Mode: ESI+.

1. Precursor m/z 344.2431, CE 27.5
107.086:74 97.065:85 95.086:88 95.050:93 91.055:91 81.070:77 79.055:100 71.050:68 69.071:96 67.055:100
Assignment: The ion is C18H34NO5+. (p = 1.00).
Assigned peaks: m/z 107.086 C8H11+; m/z 97.065 C6H9O+; m/z 95.086 C7H11+; m/z 95.050 C6H7O+; m/z 91.055 C7H7+; m/z 81.070 C6H9+; m/z 79.055 C6H7+; m/z 71.050 C4H7O+; m/z 69.071 C5H9+; m/z 67.055 C5H7+

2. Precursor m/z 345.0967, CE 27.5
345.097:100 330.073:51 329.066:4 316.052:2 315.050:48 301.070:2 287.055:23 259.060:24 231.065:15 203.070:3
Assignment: Level 2: Pachypodol | C18H16O7 | [M+H]+ | c1(OC)cc(O)c2c(=O)c(OC)c(-c3ccc(O)c(OC)c3)oc2c1 The spectrum does not separate it from Ayanin (COc1cc(O)c2c(=O)c(OC)c(-c3ccc(OC)c(O)c3)oc2c1). Belongs to Phenylpropanoids and polyketides > Flavonoids.
Assigned peaks: m/z 345.097 C18H17O7+ precursor; m/z 330.073 C17H14O7+•; m/z 329.066 C17H13O7+; m/z 315.050 C16H11O7+; m/z 301.070 C16H13O6+; m/z 287.055 C15H11O6+; m/z 259.060 C14H11O5+; m/z 231.065 C13H11O4+; m/z 203.070 C12H11O3+

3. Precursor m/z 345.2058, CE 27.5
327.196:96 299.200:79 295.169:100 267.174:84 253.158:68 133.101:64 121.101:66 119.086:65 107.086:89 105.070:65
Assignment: The ion is C21H29O4+. (p = 0.99).
Assigned peaks: m/z 327.196 C21H27O3+; m/z 299.200 C20H27O2+; m/z 295.169 C20H23O2+; m/z 267.174 C19H23O+; m/z 253.158 C18H21O+; m/z 133.101 C10H13+; m/z 121.101 C9H13+; m/z 119.086 C9H11+; m/z 107.086 C8H11+; m/z 105.070 C8H9+

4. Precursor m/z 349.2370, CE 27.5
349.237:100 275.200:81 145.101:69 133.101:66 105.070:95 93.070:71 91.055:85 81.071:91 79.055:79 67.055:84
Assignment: The ion is C21H33O4+. (p = 1.00).
Assigned peaks: m/z 349.237 C21H33O4+ precursor; m/z 275.200 C18H27O2+; m/z 145.101 C11H13+; m/z 133.101 C10H13+; m/z 105.070 C8H9+; m/z 93.070 C7H9+; m/z 91.055 C7H7+; m/z 81.071 C6H9+; m/z 79.055 C6H7+; m/z 67.055 C5H7+
Structure candidates for C21H34O5 [M+H-H2O]+, most likely first: CCC=CCC1C(=O)C=CC1CCCCCCCC(=O)OCC(O)CO 0.38; other 0.62

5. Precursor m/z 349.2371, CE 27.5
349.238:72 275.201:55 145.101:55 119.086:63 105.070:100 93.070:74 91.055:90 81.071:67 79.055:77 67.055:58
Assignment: The ion is C21H33O4+. (p = 1.00).
Assigned peaks: m/z 349.238 C21H33O4+ precursor; m/z 275.201 C18H27O2+; m/z 145.101 C11H13+; m/z 119.086 C9H11+; m/z 105.070 C8H9+; m/z 93.070 C7H9+; m/z 91.055 C7H7+; m/z 81.071 C6H9+; m/z 79.055 C6H7+; m/z 67.055 C5H7+

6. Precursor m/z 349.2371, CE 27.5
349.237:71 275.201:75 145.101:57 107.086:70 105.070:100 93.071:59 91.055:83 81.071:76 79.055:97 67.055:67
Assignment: The ion is C21H33O4+. (p = 1.00).
Assigned peaks: m/z 349.237 C21H33O4+ precursor; m/z 275.201 C18H27O2+; m/z 145.101 C11H13+; m/z 107.086 C8H11+; m/z 105.070 C8H9+; m/z 93.071 C7H9+; m/z 91.055 C7H7+; m/z 81.071 C6H9+; m/z 79.055 C6H7+; m/z 67.055 C5H7+

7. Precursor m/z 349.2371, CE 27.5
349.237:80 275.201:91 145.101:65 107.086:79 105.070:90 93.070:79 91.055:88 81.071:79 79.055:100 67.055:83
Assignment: The ion is C21H33O4+. (p = 1.00).
Assigned peaks: m/z 349.237 C21H33O4+ precursor; m/z 275.201 C18H27O2+; m/z 145.101 C11H13+; m/z 107.086 C8H11+; m/z 105.070 C8H9+; m/z 93.070 C7H9+; m/z 91.055 C7H7+; m/z 81.071 C6H9+; m/z 79.055 C6H7+; m/z 67.055 C5H7+
Structure candidates for C21H34O5 [M+H-H2O]+, most likely first: CCC=CCC1C(=O)C=CC1CCCCCCCC(=O)OCC(O)CO 0.38; other 0.62

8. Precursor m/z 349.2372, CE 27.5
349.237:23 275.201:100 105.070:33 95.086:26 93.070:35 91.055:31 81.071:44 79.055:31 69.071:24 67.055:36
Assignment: The ion is C21H33O4+. (p = 1.00).
Assigned peaks: m/z 349.237 C21H33O4+ precursor; m/z 275.201 C18H27O2+; m/z 105.070 C8H9+; m/z 95.086 C7H11+; m/z 93.070 C7H9+; m/z 91.055 C7H7+; m/z 81.071 C6H9+; m/z 79.055 C6H7+; m/z 69.071 C5H9+; m/z 67.055 C5H7+
Structure candidates for C21H34O5 [M+H-H2O]+, most likely first: CCC=CCC1C(=O)C=CC1CCCCCCCC(=O)OCC(O)CO 0.38; other 0.62

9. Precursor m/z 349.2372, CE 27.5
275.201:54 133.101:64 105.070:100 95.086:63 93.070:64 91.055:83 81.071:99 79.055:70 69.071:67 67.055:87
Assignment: The ion is C21H33O4+. (p = 1.00).
Assigned peaks: m/z 275.201 C18H27O2+; m/z 133.101 C10H13+; m/z 105.070 C8H9+; m/z 95.086 C7H11+; m/z 93.070 C7H9+; m/z 91.055 C7H7+; m/z 81.071 C6H9+; m/z 79.055 C6H7+; m/z 69.071 C5H9+; m/z 67.055 C5H7+
Structure candidates for C21H34O5 [M+H-H2O]+, most likely first: CCC=CCC1C(=O)C=CC1CCCCCCCC(=O)OCC(O)CO 0.38; other 0.62

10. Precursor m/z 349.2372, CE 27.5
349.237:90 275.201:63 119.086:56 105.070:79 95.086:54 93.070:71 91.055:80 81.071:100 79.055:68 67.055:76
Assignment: The ion is C21H33O4+. (p = 1.00).
Assigned peaks: m/z 349.237 C21H33O4+ precursor; m/z 275.201 C18H27O2+; m/z 119.086 C9H11+; m/z 105.070 C8H9+; m/z 95.086 C7H11+; m/z 93.070 C7H9+; m/z 91.055 C7H7+; m/z 81.071 C6H9+; m/z 79.055 C6H7+; m/z 67.055 C5H7+
Structure candidates for C21H34O5 [M+H-H2O]+, most likely first: CCC=CCC1C(=O)C=CC1CCCCCCCC(=O)OCC(O)CO 0.38; other 0.62

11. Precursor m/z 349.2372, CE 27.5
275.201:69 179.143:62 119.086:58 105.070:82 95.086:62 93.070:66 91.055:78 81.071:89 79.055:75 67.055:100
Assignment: The ion is C21H33O4+. (p = 1.00).
Assigned peaks: m/z 275.201 C18H27O2+; m/z 179.143 C12H19O+; m/z 119.086 C9H11+; m/z 105.070 C8H9+; m/z 95.086 C7H11+; m/z 93.070 C7H9+; m/z 91.055 C7H7+; m/z 81.071 C6H9+; m/z 79.055 C6H7+; m/z 67.055 C5H7+
Structure candidates for C21H34O5 [M+H-H2O]+, most likely first: CCC=CCC1C(=O)C=CC1CCCCCCCC(=O)OCC(O)CO 0.38; other 0.62

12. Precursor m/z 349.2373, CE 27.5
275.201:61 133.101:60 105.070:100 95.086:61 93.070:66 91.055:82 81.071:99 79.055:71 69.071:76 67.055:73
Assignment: The ion is C21H33O4+. (p = 1.00).
Assigned peaks: m/z 275.201 C18H27O2+; m/z 133.101 C10H13+; m/z 105.070 C8H9+; m/z 95.086 C7H11+; m/z 93.070 C7H9+; m/z 91.055 C7H7+; m/z 81.071 C6H9+; m/z 79.055 C6H7+; m/z 69.071 C5H9+; m/z 67.055 C5H7+

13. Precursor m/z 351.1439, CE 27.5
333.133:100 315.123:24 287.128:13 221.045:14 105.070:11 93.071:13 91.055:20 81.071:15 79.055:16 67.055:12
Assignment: C18H23O7+; most likely C18H22O7 as [M+H]+. No structure assigned. (p = 0.85).
Assigned peaks: m/z 333.133 C18H21O6+; m/z 315.123 C18H19O5+; m/z 287.128 C17H19O4+; m/z 221.045 C11H9O5+; m/z 105.070 C8H9+; m/z 93.071 C7H9+; m/z 91.055 C7H7+; m/z 81.071 C6H9+; m/z 79.055 C6H7+; m/z 67.055 C5H7+

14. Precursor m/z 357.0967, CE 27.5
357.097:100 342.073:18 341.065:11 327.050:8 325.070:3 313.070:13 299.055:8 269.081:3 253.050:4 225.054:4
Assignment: C19H17O7+; most likely C19H16O7 as [M+H]+. No structure assigned. (p = 0.91).
Assigned peaks: m/z 357.097 C19H17O7+ precursor; m/z 342.073 C18H14O7+•; m/z 341.065 C18H13O7+; m/z 327.050 C17H11O7+; m/z 325.070 C18H13O6+; m/z 313.070 C17H13O6+; m/z 299.055 C16H11O6+; m/z 269.081 C16H13O4+; m/z 253.050 C15H9O4+; m/z 225.054 C14H9O3+
Structure candidates for C19H16O7 [M+H]+, most likely first: 1,3,8,9-tetramethoxy-[1]benzofuro[3,2-c]chromen-6-one, COc1cc(OC)c2c(c1)oc(=O)c1c3cc(OC)c(OC)cc3oc21 0.08; Diplotasin, COc1ccc2c(c1O)COc1c-2oc2c(OC)c(OC)ccc2c1=O 0.05; COc1cc(OC)c2c3c(c(=O)oc2c1)-c1cc(O)c(OC)cc1CO3 0.04; other 0.83

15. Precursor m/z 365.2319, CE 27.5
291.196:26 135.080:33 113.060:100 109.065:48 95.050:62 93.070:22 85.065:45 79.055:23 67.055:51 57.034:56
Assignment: The ion is C21H33O5+. (p = 0.99).
Assigned peaks: m/z 291.196 C18H27O3+; m/z 135.080 C9H11O+; m/z 113.060 C6H9O2+; m/z 109.065 C7H9O+; m/z 95.050 C6H7O+; m/z 93.070 C7H9+; m/z 85.065 C5H9O+; m/z 79.055 C6H7+; m/z 67.055 C5H7+; m/z 57.034 C3H5O+

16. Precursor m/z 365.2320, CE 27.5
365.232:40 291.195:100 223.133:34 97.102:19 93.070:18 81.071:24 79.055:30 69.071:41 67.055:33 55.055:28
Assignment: The ion is C21H33O5+. (p = 0.99).
Assigned peaks: m/z 365.232 C21H33O5+ precursor; m/z 291.195 C18H27O3+; m/z 223.133 C13H19O3+; m/z 97.102 C7H13+; m/z 93.070 C7H9+; m/z 81.071 C6H9+; m/z 79.055 C6H7+; m/z 69.071 C5H9+; m/z 67.055 C5H7+; m/z 55.055 C4H7+

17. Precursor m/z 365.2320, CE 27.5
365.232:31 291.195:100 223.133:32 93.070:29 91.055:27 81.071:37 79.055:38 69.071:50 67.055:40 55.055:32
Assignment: The ion is C21H33O5+. (p = 1.00).
Assigned peaks: m/z 365.232 C21H33O5+ precursor; m/z 291.195 C18H27O3+; m/z 223.133 C13H19O3+; m/z 93.070 C7H9+; m/z 91.055 C7H7+; m/z 81.071 C6H9+; m/z 79.055 C6H7+; m/z 69.071 C5H9+; m/z 67.055 C5H7+; m/z 55.055 C4H7+

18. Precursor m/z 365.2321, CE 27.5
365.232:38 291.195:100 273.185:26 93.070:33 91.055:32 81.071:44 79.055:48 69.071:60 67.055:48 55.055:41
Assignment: The ion is C21H33O5+. (p = 0.99).
Assigned peaks: m/z 365.232 C21H33O5+ precursor; m/z 291.195 C18H27O3+; m/z 273.185 C18H25O2+; m/z 93.070 C7H9+; m/z 91.055 C7H7+; m/z 81.071 C6H9+; m/z 79.055 C6H7+; m/z 69.071 C5H9+; m/z 67.055 C5H7+; m/z 55.055 C4H7+

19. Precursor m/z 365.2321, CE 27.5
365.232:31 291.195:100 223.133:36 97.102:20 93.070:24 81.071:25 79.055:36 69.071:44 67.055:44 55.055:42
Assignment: The ion is C21H33O5+. (p = 0.99).
Assigned peaks: m/z 365.232 C21H33O5+ precursor; m/z 291.195 C18H27O3+; m/z 223.133 C13H19O3+; m/z 97.102 C7H13+; m/z 93.070 C7H9+; m/z 81.071 C6H9+; m/z 79.055 C6H7+; m/z 69.071 C5H9+; m/z 67.055 C5H7+; m/z 55.055 C4H7+

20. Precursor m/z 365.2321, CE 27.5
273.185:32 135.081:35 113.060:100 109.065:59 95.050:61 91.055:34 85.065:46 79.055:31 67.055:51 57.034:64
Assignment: The ion is C21H33O5+. (p = 0.99).
Assigned peaks: m/z 273.185 C18H25O2+; m/z 135.081 C9H11O+; m/z 113.060 C6H9O2+; m/z 109.065 C7H9O+; m/z 95.050 C6H7O+; m/z 91.055 C7H7+; m/z 85.065 C5H9O+; m/z 79.055 C6H7+; m/z 67.055 C5H7+; m/z 57.034 C3H5O+

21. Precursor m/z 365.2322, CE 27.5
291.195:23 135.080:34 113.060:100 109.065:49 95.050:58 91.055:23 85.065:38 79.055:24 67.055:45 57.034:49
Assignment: The ion is C21H33O5+. (p = 0.99).
Assigned peaks: m/z 291.195 C18H27O3+; m/z 135.080 C9H11O+; m/z 113.060 C6H9O2+; m/z 109.065 C7H9O+; m/z 95.050 C6H7O+; m/z 91.055 C7H7+; m/z 85.065 C5H9O+; m/z 79.055 C6H7+; m/z 67.055 C5H7+; m/z 57.034 C3H5O+

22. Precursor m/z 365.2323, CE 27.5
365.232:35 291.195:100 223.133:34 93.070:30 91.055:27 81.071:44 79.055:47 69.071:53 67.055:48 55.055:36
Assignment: The ion is C21H33O5+. (p = 0.99).
Assigned peaks: m/z 365.232 C21H33O5+ precursor; m/z 291.195 C18H27O3+; m/z 223.133 C13H19O3+; m/z 93.070 C7H9+; m/z 91.055 C7H7+; m/z 81.071 C6H9+; m/z 79.055 C6H7+; m/z 69.071 C5H9+; m/z 67.055 C5H7+; m/z 55.055 C4H7+

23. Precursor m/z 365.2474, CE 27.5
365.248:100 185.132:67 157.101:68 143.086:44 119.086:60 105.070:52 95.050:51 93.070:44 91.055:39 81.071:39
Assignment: The ion is C25H33O2+. (p = 1.00).
Assigned peaks: m/z 365.248 C25H33O2+ precursor; m/z 185.132 C14H17+; m/z 157.101 C12H13+; m/z 143.086 C11H11+; m/z 119.086 C9H11+; m/z 105.070 C8H9+; m/z 95.050 C6H7O+; m/z 93.070 C7H9+; m/z 91.055 C7H7+; m/z 81.071 C6H9+

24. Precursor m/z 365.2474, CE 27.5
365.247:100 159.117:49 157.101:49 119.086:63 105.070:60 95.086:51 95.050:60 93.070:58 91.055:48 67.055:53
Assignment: The ion is C25H33O2+. (p = 1.00).
Assigned peaks: m/z 365.247 C25H33O2+ precursor; m/z 159.117 C12H15+; m/z 157.101 C12H13+; m/z 119.086 C9H11+; m/z 105.070 C8H9+; m/z 95.086 C7H11+; m/z 95.050 C6H7O+; m/z 93.070 C7H9+; m/z 91.055 C7H7+; m/z 67.055 C5H7+

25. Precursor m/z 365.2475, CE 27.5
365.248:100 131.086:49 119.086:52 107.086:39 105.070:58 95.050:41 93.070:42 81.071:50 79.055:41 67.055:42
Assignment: The ion is C25H33O2+. (p = 1.00).
Assigned peaks: m/z 365.248 C25H33O2+ precursor; m/z 131.086 C10H11+; m/z 119.086 C9H11+; m/z 107.086 C8H11+; m/z 105.070 C8H9+; m/z 95.050 C6H7O+; m/z 93.070 C7H9+; m/z 81.071 C6H9+; m/z 79.055 C6H7+; m/z 67.055 C5H7+

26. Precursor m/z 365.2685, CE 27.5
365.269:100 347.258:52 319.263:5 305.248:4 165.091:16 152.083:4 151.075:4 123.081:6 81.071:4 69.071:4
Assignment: The ion is C22H37O4+. (p = 0.99).
Assigned peaks: m/z 365.269 C22H37O4+ precursor; m/z 347.258 C22H35O3+; m/z 319.263 C21H35O2+; m/z 305.248 C20H33O2+; m/z 165.091 C10H13O2+; m/z 151.075 C9H11O2+; m/z 123.081 C8H11O+; m/z 81.071 C6H9+; m/z 69.071 C5H9+

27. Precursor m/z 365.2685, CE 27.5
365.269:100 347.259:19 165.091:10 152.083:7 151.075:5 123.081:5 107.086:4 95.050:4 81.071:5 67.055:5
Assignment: The ion is C22H37O4+. (p = 1.00).
Assigned peaks: m/z 365.269 C22H37O4+ precursor; m/z 347.259 C22H35O3+; m/z 165.091 C10H13O2+; m/z 152.083 C9H12O2+•; m/z 151.075 C9H11O2+; m/z 123.081 C8H11O+; m/z 107.086 C8H11+; m/z 95.050 C6H7O+; m/z 81.071 C6H9+; m/z 67.055 C5H7+

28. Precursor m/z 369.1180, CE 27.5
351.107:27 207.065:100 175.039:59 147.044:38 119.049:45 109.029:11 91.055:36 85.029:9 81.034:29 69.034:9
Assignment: The ion is C17H21O9+. Class: Cinnamic acids and derivatives. (p = 1.00).
Assigned peaks: m/z 351.107 C17H19O8+; m/z 207.065 C11H11O4+; m/z 175.039 C10H7O3+; m/z 147.044 C9H7O2+; m/z 119.049 C8H7O+; m/z 109.029 C6H5O2+; m/z 91.055 C7H7+; m/z 85.029 C4H5O2+; m/z 81.034 C5H5O+; m/z 69.034 C4H5O+

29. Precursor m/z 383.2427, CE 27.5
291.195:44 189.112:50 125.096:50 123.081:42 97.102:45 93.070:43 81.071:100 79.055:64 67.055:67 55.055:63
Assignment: The ion is C21H35O6+. (p = 1.00).
Assigned peaks: m/z 291.195 C18H27O3+; m/z 189.112 C9H17O4+; m/z 125.096 C8H13O+; m/z 123.081 C8H11O+; m/z 97.102 C7H13+; m/z 93.070 C7H9+; m/z 81.071 C6H9+; m/z 79.055 C6H7+; m/z 67.055 C5H7+; m/z 55.055 C4H7+

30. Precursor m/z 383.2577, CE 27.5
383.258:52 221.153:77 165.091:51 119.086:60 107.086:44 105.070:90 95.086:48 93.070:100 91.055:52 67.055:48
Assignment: C25H35O3+; most likely C25H34O3 as [M+H]+. No structure assigned. Class: Prenol lipids. (p = 0.74).
Assigned peaks: m/z 383.258 C25H35O3+ precursor; m/z 221.153 C14H21O2+; m/z 165.091 C10H13O2+; m/z 119.086 C9H11+; m/z 107.086 C8H11+; m/z 105.070 C8H9+; m/z 95.086 C7H11+; m/z 93.070 C7H9+; m/z 91.055 C7H7+; m/z 67.055 C5H7+
Structure candidates for C25H34O3 [M+H]+, most likely first: 5,6-epoxy-3-hydroxy-5,6-dihydro-12'-apo-beta-caroten-12'-al, CC(C=O)=CC=CC=C(C)C=CC=C(C)C=CC12OC1(C)CC(O)CC2(C)C 0.25; CC(C=O)=CC=CC=C(C)C=CC=C(C)C=C=C1C(C)(C)CC(O)CC1(C)O 0.04; CC(C=CC=C(C)C=CC1=C(C)C(=O)C(O)CC1(C)C)=CC=CC=C(C)CO (in silico) 0.03; other 0.68

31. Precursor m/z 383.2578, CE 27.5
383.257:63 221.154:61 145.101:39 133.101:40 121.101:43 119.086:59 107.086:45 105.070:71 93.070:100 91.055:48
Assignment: C25H35O3+; most likely C25H34O3 as [M+H]+. No structure assigned. Class: Prenol lipids. (p = 0.74).
Assigned peaks: m/z 383.257 C25H35O3+ precursor; m/z 221.154 C14H21O2+; m/z 145.101 C11H13+; m/z 133.101 C10H13+; m/z 121.101 C9H13+; m/z 119.086 C9H11+; m/z 107.086 C8H11+; m/z 105.070 C8H9+; m/z 93.070 C7H9+; m/z 91.055 C7H7+
Structure candidates for C25H34O3 [M+H]+, most likely first: 5,6-epoxy-3-hydroxy-5,6-dihydro-12'-apo-beta-caroten-12'-al, CC(C=O)=CC=CC=C(C)C=CC=C(C)C=CC12OC1(C)CC(O)CC2(C)C 0.25; CC(C=O)=CC=CC=C(C)C=CC=C(C)C=C=C1C(C)(C)CC(O)CC1(C)O 0.04; CC(C=CC=C(C)C=CC1=C(C)C(=O)C(O)CC1(C)C)=CC=CC=C(C)CO (in silico) 0.03; other 0.68

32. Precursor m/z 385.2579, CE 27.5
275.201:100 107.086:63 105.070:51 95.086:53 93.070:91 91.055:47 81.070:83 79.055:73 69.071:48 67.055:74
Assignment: The ion is C21H37O6+. (p = 1.00).
Assigned peaks: m/z 275.201 C18H27O2+; m/z 107.086 C8H11+; m/z 105.070 C8H9+; m/z 95.086 C7H11+; m/z 93.070 C7H9+; m/z 91.055 C7H7+; m/z 81.070 C6H9+; m/z 79.055 C6H7+; m/z 69.071 C5H9+; m/z 67.055 C5H7+

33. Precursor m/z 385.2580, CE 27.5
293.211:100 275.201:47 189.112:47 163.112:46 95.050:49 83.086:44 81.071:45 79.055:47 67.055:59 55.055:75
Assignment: The ion is C21H37O6+. (p = 1.00).
Assigned peaks: m/z 293.211 C18H29O3+; m/z 275.201 C18H27O2+; m/z 189.112 C9H17O4+; m/z 163.112 C11H15O+; m/z 95.050 C6H7O+; m/z 83.086 C6H11+; m/z 81.071 C6H9+; m/z 79.055 C6H7+; m/z 67.055 C5H7+; m/z 55.055 C4H7+

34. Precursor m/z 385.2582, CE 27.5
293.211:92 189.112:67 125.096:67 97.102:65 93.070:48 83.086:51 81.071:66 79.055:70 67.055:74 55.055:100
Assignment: The ion is C21H37O6+. (p = 1.00).
Assigned peaks: m/z 293.211 C18H29O3+; m/z 189.112 C9H17O4+; m/z 125.096 C8H13O+; m/z 97.102 C7H13+; m/z 93.070 C7H9+; m/z 83.086 C6H11+; m/z 81.071 C6H9+; m/z 79.055 C6H7+; m/z 67.055 C5H7+; m/z 55.055 C4H7+

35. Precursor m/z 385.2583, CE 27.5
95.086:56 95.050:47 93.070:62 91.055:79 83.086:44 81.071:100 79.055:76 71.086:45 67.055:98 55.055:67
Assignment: The ion is C21H37O6+. (p = 1.00).
Assigned peaks: m/z 95.086 C7H11+; m/z 95.050 C6H7O+; m/z 93.070 C7H9+; m/z 91.055 C7H7+; m/z 83.086 C6H11+; m/z 81.071 C6H9+; m/z 79.055 C6H7+; m/z 71.086 C5H11+; m/z 67.055 C5H7+; m/z 55.055 C4H7+

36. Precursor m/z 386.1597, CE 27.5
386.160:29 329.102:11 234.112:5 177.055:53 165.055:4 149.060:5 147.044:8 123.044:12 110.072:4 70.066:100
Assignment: No confident match or formula.

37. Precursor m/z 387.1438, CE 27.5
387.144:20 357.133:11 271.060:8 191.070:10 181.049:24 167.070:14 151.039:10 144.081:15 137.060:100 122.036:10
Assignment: The ion is C21H23O7+. (p = 1.00).
Assigned peaks: m/z 387.144 C21H23O7+ precursor; m/z 357.133 C20H21O6+; m/z 271.060 C15H11O5+; m/z 191.070 C11H11O3+; m/z 181.049 C9H9O4+; m/z 167.070 C9H11O3+; m/z 151.039 C8H7O3+; m/z 137.060 C8H9O2+

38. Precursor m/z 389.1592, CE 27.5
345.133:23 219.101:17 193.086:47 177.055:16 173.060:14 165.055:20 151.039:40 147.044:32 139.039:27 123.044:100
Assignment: The ion is C21H25O7+. (p = 0.98).
Assigned peaks: m/z 345.133 C19H21O6+; m/z 219.101 C13H15O3+; m/z 193.086 C11H13O3+; m/z 177.055 C10H9O3+; m/z 173.060 C11H9O2+; m/z 165.055 C9H9O3+; m/z 151.039 C8H7O3+; m/z 147.044 C9H7O2+; m/z 139.039 C7H7O3+; m/z 123.044 C7H7O2+

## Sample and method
Organism listed for the study: Albizia julibrissin
MS platform: Q Exactive
Data set: Reference metabolome of Albizia julibrissin, several tissues, redundant spectra removed
